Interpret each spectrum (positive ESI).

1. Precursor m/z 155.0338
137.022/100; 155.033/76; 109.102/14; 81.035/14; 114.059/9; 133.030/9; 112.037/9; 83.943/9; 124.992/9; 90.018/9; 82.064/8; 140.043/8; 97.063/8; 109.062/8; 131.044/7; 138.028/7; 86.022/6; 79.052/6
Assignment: Ion formula C7H7O4+; adduct and structure open. It comes off at 0.6 min.
Assigned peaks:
- 155.033 C7H7O4+ (precursor)
- 137.022 C7H5O3+ loss of H2O

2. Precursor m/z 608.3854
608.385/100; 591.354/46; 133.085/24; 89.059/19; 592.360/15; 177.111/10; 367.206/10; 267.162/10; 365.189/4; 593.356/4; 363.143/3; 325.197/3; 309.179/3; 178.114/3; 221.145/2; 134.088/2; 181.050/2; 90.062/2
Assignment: Ion formula C26H58NO14+; adduct and structure open. Likely class: Organooxygen compounds. It comes off at 2.8 min.
Assigned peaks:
- 608.385 C26H58NO14+ (precursor)
- 591.354 C26H55O14+ loss of NH3
- 267.162 C18H21NO+•
- 177.111 C8H17O4+
- 133.085 C6H13O3+
- 89.059 C4H9O2+

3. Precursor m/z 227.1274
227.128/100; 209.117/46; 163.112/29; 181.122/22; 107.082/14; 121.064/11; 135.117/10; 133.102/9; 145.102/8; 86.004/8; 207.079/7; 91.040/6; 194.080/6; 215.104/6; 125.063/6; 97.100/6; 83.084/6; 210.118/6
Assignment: Ion formula C12H19O4+; adduct and structure open. It comes off at 3.5 min.
Assigned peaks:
- 227.128 C12H19O4+ (precursor)
- 209.117 C12H17O3+ loss of H2O
- 181.122 C11H17O2+ loss of CH2O2
- 163.112 C11H15O+ loss of CH2O2 + H2O
- 135.117 C10H15+ loss of C2H4O4
- 121.064 C8H9O+ loss of C4H10O3
- 97.100 C7H13+ loss of C5H6O4
- 83.084 C6H11+ loss of C6H8O4

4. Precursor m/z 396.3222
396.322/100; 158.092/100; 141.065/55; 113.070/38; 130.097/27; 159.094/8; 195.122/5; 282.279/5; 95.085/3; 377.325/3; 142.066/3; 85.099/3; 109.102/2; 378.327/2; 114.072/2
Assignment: Level 3: related to the [M+H]+ ion of C16 0 N-Acyl Histamine, CCCCCCCCCCCCCCCC(=O)NCCc1c[nH]cn1, with +CH2O2 (+46.0055 Da). Ion C22H42N3O3+, neutral C22H41N3O3. Treat the relationship as a lead only. It comes off at 6.6 min.
Assigned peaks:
- 396.322 C22H42N3O3+ (precursor)
- 158.092 C6H12N3O2+
- 141.065 C6H9N2O2+
- 95.085 C7H11+

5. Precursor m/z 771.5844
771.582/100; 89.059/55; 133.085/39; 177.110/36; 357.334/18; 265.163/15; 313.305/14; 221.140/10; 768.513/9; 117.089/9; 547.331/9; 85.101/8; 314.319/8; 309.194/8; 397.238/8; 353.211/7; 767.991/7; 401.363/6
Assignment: C40H83O13+; most likely C40H82O13 as [M+H]+. No structure assigned. Likely class: Organooxygen compounds. It comes off at 7.6 min.
Assigned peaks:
- 771.582 C40H83O13+ (precursor)
- 547.331 C24H51O13+
- 357.334 C22H45O3+
- 265.163 C12H25O6+
- 133.085 C6H13O3+
- 89.059 C4H9O2+
- 85.101 C6H13+
Possible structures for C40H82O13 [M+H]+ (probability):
- CCCCCCCCCCCCCCCCOCCOCCOCCOCCOCCOCCOCCOCCOCCOCCOCCOCCO (27%)
- something else (73%)
